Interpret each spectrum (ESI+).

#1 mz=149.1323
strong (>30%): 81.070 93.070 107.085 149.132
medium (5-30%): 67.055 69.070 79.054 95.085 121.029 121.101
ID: Composition C11H17+; not identified further. Estimated probability 1.00. tR 8.0 min.
Peak assignments: 149.132 C11H17+ precursor; 121.101 C9H13+; 107.085 C8H11+; 95.085 C7H11+; 93.070 C7H9+; 81.070 C6H9+; 79.054 C6H7+; 69.070 C5H9+; 67.055 C5H7+

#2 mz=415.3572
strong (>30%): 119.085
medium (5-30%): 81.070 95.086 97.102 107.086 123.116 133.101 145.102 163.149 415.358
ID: Composition C28H47O2+; not identified further. Estimated probability 1.00. tR 9.1 min.
Peak assignments: 415.358 C28H47O2+ precursor; 163.149 C12H19+; 145.102 C11H13+; 133.101 C10H13+; 123.116 C9H15+; 119.085 C9H11+; 107.086 C8H11+; 97.102 C7H13+; 95.086 C7H11+; 81.070 C6H9+

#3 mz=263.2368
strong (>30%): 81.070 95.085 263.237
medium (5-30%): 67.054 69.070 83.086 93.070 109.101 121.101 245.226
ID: Composition C18H31O+; not identified further. Likely class: Fatty Acyls. Estimated probability 1.00. tR 7.8 min.
Peak assignments: 263.237 C18H31O+ precursor; 245.226 C18H29+; 121.101 C9H13+; 109.101 C8H13+; 95.085 C7H11+; 93.070 C7H9+; 83.086 C6H11+; 81.070 C6H9+; 69.070 C5H9+; 67.054 C5H7+

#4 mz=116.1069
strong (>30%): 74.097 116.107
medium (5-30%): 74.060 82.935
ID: Composition C6H14NO+; not identified further. Estimated probability 1.00. tR 10.6 min.
Peak assignments: 116.107 C6H14NO+ precursor; 74.097 C4H12N+; 74.060 C3H8NO+

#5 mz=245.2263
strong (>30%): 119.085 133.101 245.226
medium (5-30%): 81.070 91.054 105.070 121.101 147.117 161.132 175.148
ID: Composition C18H29+; not identified further. Estimated probability 1.00. tR 8.5 min.
Peak assignments: 245.226 C18H29+ precursor; 175.148 C13H19+; 161.132 C12H17+; 147.117 C11H15+; 133.101 C10H13+; 121.101 C9H13+; 119.085 C9H11+; 105.070 C8H9+; 91.054 C7H7+; 81.070 C6H9+

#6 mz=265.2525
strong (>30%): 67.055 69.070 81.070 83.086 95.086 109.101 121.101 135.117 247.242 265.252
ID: Composition C18H33O+; not identified further. Estimated probability 1.00. tR 8.3 min.
Peak assignments: 265.252 C18H33O+ precursor; 247.242 C18H31+; 135.117 C10H15+; 121.101 C9H13+; 109.101 C8H13+; 95.086 C7H11+; 83.086 C6H11+; 81.070 C6H9+; 69.070 C5H9+; 67.055 C5H7+

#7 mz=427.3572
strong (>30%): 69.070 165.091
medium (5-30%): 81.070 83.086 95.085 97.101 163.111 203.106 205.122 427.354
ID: Composition C29H47O2+; not identified further. Estimated probability 0.99. tR 9.4 min.
Peak assignments: 427.354 C29H47O2+ precursor; 205.122 C13H17O2+; 203.106 C13H15O2+; 165.091 C10H13O2+; 163.111 C11H15O+; 97.101 C7H13+; 95.085 C7H11+; 83.086 C6H11+; 81.070 C6H9+; 69.070 C5H9+

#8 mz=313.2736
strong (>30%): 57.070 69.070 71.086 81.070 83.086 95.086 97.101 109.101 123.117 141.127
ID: Composition C19H37O3+; not identified further. Likely class: Fatty Acyls. Estimated probability 1.00. tR 8.2 min.
Peak assignments: 141.127 C9H17O+; 123.117 C9H15+; 109.101 C8H13+; 97.101 C7H13+; 95.086 C7H11+; 83.086 C6H11+; 81.070 C6H9+; 71.086 C5H11+; 69.070 C5H9+; 57.070 C4H9+

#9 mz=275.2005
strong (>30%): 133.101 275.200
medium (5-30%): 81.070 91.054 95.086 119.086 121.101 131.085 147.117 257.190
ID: Composition C18H27O2+; not identified further. Estimated probability 1.00. tR 8.4 min.
Peak assignments: 275.200 C18H27O2+ precursor; 257.190 C18H25O+; 147.117 C11H15+; 133.101 C10H13+; 131.085 C10H11+; 121.101 C9H13+; 119.086 C9H11+; 95.086 C7H11+; 91.054 C7H7+; 81.070 C6H9+

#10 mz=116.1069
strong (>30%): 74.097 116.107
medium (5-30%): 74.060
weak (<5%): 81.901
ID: Composition C6H14NO+; not identified further. Estimated probability 1.00. tR 11.5 min.
Peak assignments: 116.107 C6H14NO+ precursor; 74.097 C4H12N+; 74.060 C3H8NO+

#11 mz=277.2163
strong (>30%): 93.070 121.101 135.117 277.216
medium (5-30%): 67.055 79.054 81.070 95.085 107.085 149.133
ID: Composition C18H29O2+; not identified further. Estimated probability 1.00. tR 8.8 min.
Peak assignments: 277.216 C18H29O2+ precursor; 149.133 C11H17+; 135.117 C10H15+; 121.101 C9H13+; 107.085 C8H11+; 95.085 C7H11+; 93.070 C7H9+; 81.070 C6H9+; 79.054 C6H7+; 67.055 C5H7+

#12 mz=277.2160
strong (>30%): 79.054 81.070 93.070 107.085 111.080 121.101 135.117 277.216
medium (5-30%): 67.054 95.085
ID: Composition C18H29O2+; not identified further. Estimated probability 1.00. tR 7.8 min.
Peak assignments: 277.216 C18H29O2+ precursor; 135.117 C10H15+; 121.101 C9H13+; 111.080 C7H11O+; 107.085 C8H11+; 95.085 C7H11+; 93.070 C7H9+; 81.070 C6H9+; 79.054 C6H7+; 67.054 C5H7+

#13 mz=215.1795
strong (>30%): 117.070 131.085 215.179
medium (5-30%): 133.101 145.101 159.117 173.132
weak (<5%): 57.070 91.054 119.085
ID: Composition C16H23+; not identified further. Estimated probability 1.00. tR 7.6 min.
Peak assignments: 215.179 C16H23+ precursor; 173.132 C13H17+; 159.117 C12H15+; 145.101 C11H13+; 133.101 C10H13+; 131.085 C10H11+; 117.070 C9H9+; 91.054 C7H7+; 57.070 C4H9+

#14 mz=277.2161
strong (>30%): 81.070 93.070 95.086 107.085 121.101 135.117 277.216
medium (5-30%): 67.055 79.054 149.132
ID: Composition C18H29O2+; not identified further. Estimated probability 1.00. tR 8.2 min.
Peak assignments: 277.216 C18H29O2+ precursor; 149.132 C11H17+; 135.117 C10H15+; 121.101 C9H13+; 107.085 C8H11+; 95.086 C7H11+; 93.070 C7H9+; 81.070 C6H9+; 79.054 C6H7+; 67.055 C5H7+

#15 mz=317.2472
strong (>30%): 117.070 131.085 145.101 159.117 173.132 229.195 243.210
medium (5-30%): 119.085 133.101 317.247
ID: Composition C21H33O2+; not identified further. Estimated probability 0.99. tR 7.9 min.
Peak assignments: 317.247 C21H33O2+ precursor; 243.210 C18H27+; 229.195 C17H25+; 173.132 C13H17+; 159.117 C12H15+; 145.101 C11H13+; 133.101 C10H13+; 131.085 C10H11+; 119.085 C9H11+; 117.070 C9H9+

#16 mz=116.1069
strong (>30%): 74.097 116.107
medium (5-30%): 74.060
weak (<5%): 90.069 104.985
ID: Composition C6H14NO+; not identified further. Estimated probability 1.00. tR 11.0 min.
Peak assignments: 116.107 C6H14NO+ precursor; 74.097 C4H12N+; 74.060 C3H8NO+

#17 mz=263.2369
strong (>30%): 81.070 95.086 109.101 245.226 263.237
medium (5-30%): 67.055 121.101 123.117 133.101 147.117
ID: Composition C18H31O+; not identified further. Estimated probability 1.00. tR 8.6 min.
Peak assignments: 263.237 C18H31O+ precursor; 245.226 C18H29+; 147.117 C11H15+; 133.101 C10H13+; 123.117 C9H15+; 121.101 C9H13+; 109.101 C8H13+; 95.086 C7H11+; 81.070 C6H9+; 67.055 C5H7+

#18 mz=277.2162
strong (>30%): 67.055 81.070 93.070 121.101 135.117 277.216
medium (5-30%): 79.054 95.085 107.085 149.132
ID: Composition C18H29O2+; not identified further. Estimated probability 1.00. tR 7.4 min.
Peak assignments: 277.216 C18H29O2+ precursor; 149.132 C11H17+; 135.117 C10H15+; 121.101 C9H13+; 107.085 C8H11+; 95.085 C7H11+; 93.070 C7H9+; 81.070 C6H9+; 79.054 C6H7+; 67.055 C5H7+

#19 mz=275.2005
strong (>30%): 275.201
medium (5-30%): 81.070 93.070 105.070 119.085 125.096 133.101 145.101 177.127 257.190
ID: Composition C18H27O2+; not identified further. Estimated probability 1.00. tR 7.5 min.
Peak assignments: 275.201 C18H27O2+ precursor; 257.190 C18H25O+; 177.127 C12H17O+; 145.101 C11H13+; 133.101 C10H13+; 125.096 C8H13O+; 119.085 C9H11+; 105.070 C8H9+; 93.070 C7H9+; 81.070 C6H9+

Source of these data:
Source given for the study: environmental samples
Mass spectrometer: Q Exactive
Method: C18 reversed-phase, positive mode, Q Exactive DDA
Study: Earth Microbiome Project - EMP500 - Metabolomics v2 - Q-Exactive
